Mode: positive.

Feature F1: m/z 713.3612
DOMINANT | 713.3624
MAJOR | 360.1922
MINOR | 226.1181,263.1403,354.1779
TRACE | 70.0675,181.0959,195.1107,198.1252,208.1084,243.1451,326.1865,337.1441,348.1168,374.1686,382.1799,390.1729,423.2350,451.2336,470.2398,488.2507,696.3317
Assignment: Peaks explained: 263.1403 C14H19N2O3+, 208.1084 C10H14N3O2+, 198.1252 C9H16N3O2+. Ion C34H49N8O9+, likely [M+H]+ of C34H48N8O9; structure open. Class: Polypeptides. Eluted at 10.0 min.

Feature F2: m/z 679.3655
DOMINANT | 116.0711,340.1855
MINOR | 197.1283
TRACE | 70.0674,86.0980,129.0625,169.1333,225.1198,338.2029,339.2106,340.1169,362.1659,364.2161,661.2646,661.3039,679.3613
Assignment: Fragments: 197.1283 C10H17N2O2+, 116.0711 C5H10NO2+. Composition C32H51N6O10+; not identified further. Eluted at 10.0 min.

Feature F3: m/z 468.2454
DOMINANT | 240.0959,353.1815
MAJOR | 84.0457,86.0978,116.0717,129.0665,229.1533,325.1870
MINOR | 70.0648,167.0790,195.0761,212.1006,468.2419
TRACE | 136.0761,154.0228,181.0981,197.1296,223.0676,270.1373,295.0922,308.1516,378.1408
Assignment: Fragment formulas: 353.1815 C16H25N4O5+, 325.1870 C15H25N4O4+, 129.0665 C5H9N2O2+, 116.0717 C5H10NO2+. Ion C21H34N5O7+, likely [M+H]+ of C21H33N5O7; structure open. Class: Polypeptides. Eluted at 10.0 min.
Structure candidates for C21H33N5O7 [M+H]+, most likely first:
- CCC(C)C(NC(=O)C(CCC(N)=O)NC(=O)C1CCC(=O)N1)C(=O)N1CCCC1C(=O)O (in silico): 0.19
- other: 0.81

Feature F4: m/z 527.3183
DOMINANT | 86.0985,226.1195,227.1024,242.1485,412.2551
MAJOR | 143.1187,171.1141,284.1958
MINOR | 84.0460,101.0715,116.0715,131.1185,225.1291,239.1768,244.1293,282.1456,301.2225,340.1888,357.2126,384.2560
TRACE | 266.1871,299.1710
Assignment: Peaks explained: 227.1024 C10H15N2O4+, 226.1195 C10H16N3O3+. Ion C24H43N6O7+, likely [M+H]+ of C24H42N6O7; structure open. Class: Carboxylic acids and derivatives. Eluted at 9.9 min.

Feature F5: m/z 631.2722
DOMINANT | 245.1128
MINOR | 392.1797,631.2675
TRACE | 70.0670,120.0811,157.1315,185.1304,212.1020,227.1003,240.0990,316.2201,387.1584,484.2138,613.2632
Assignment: Peaks explained: 245.1128 C10H17N2O5+, 240.0990 C10H14N3O4+, 120.0811 C8H10N+. Ion C29H39N6O10+, likely [M+H]+ of C29H38N6O10; structure open. Class: Polypeptides. Eluted at 10.0 min.
Structure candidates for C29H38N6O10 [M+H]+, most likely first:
- NC(=O)CCC(NC(=O)C1CCC(=O)N1)C(=O)NC(Cc1ccccc1)C(=O)N1CCCC1C(=O)NC(CCC(=O)O)C(=O)O (in silico): 0.21
- other: 0.79

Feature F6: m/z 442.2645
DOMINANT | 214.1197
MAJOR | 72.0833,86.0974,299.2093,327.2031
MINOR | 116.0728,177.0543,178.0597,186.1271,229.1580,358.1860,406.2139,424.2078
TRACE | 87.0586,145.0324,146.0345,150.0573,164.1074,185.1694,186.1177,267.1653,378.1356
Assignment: Main product ions: 327.2031 C15H27N4O4+, 214.1197 C9H16N3O3+. Ion C20H36N5O6+, likely [M+H]+ of C20H35N5O6; structure open. Eluted at 10.1 min.

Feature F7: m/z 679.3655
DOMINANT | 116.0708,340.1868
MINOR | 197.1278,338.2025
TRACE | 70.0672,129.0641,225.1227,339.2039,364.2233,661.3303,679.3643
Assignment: Peaks explained: 340.1868 C16H26N3O5+, 116.0708 C5H10NO2+. Composition C32H51N6O10+; not identified further. Eluted at 10.0 min.

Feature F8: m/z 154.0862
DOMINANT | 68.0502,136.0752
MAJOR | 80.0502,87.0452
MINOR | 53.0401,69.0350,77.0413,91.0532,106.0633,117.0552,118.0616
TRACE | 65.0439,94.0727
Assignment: Fragment formulas: 136.0752 C8H10NO+, 80.0502 C5H6N+, 68.0502 C4H6N+. Ion C8H12NO2+, likely [M+H]+ of C8H11NO2; structure open. Eluted at 10.2 min.
Structure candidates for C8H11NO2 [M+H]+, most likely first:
- 4-pyrrol-1-ylbutanoic acid, O=C(O)CCCn1cccc1 (in silico): 0.10
- OC1CCC(O)n2cccc21 (in silico): 0.04
- other: 0.86

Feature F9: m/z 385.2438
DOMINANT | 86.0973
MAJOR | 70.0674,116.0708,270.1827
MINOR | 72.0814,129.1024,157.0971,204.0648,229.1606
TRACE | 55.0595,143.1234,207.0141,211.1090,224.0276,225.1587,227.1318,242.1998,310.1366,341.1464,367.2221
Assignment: Peaks explained: 270.1827 C13H24N3O3+, 229.1606 C16H21O+, 157.0971 C7H13N2O2+, 116.0708 C5H10NO2+, 86.0973 C5H12N+, 72.0814 C4H10N+. Ion C18H33N4O5+, likely [M+H]+ of C18H32N4O5; structure open. Eluted at 10.2 min.

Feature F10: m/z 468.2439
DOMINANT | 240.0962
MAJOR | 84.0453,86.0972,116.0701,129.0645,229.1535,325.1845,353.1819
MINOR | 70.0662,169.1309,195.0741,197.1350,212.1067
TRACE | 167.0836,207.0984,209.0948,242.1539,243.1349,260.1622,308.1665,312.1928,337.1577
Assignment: Main product ions: 353.1819 C16H25N4O5+, 116.0701 C5H10NO2+. Ion C21H34N5O7+, likely [M+H]+ of C21H33N5O7; structure open. Class: Polypeptides. Eluted at 10.0 min.
Structure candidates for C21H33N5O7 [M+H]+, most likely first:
- CCC(C)C(NC(=O)C(CCC(N)=O)NC(=O)C1CCC(=O)N1)C(=O)N1CCCC1C(=O)O (in silico): 0.19
- other: 0.81

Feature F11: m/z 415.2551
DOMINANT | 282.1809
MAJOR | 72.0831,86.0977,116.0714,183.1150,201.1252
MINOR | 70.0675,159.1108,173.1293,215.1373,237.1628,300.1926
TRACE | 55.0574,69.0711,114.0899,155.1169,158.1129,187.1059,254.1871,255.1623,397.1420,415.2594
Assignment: Assigned ions: 300.1926 C14H26N3O4+, 282.1809 C14H24N3O3+, 201.1252 C9H17N2O3+, 173.1293 C8H17N2O2+, 116.0714 C5H10NO2+, 86.0977 C5H12N+. Ion C19H35N4O6+, likely [M+H]+ of C19H34N4O6; structure open. Class: Polypeptides. Eluted at 10.0 min.
Structure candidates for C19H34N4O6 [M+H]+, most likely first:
- CCC(C)C(N)C(=O)NC(CO)C(=O)NC(C(=O)N1CCCC1C(=O)O)C(C)C (in silico): 0.16
- other: 0.84

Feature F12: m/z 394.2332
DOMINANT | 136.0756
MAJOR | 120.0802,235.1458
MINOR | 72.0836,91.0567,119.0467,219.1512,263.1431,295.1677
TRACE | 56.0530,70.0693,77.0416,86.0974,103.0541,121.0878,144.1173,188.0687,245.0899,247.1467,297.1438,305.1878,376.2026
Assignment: Fragments: 295.1677 C15H23N2O4+, 235.1458 C13H19N2O2+, 136.0756 C8H10NO+, 120.0802 C8H10N+. Ion C20H32N3O5+, likely [M+H]+ of C20H31N3O5; structure open. Eluted at 10.3 min.

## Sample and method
Source given for the study: vinegar
MS platform: Agilent 5977B,  TripleTOF5600
Material: commercial vinegar
Study: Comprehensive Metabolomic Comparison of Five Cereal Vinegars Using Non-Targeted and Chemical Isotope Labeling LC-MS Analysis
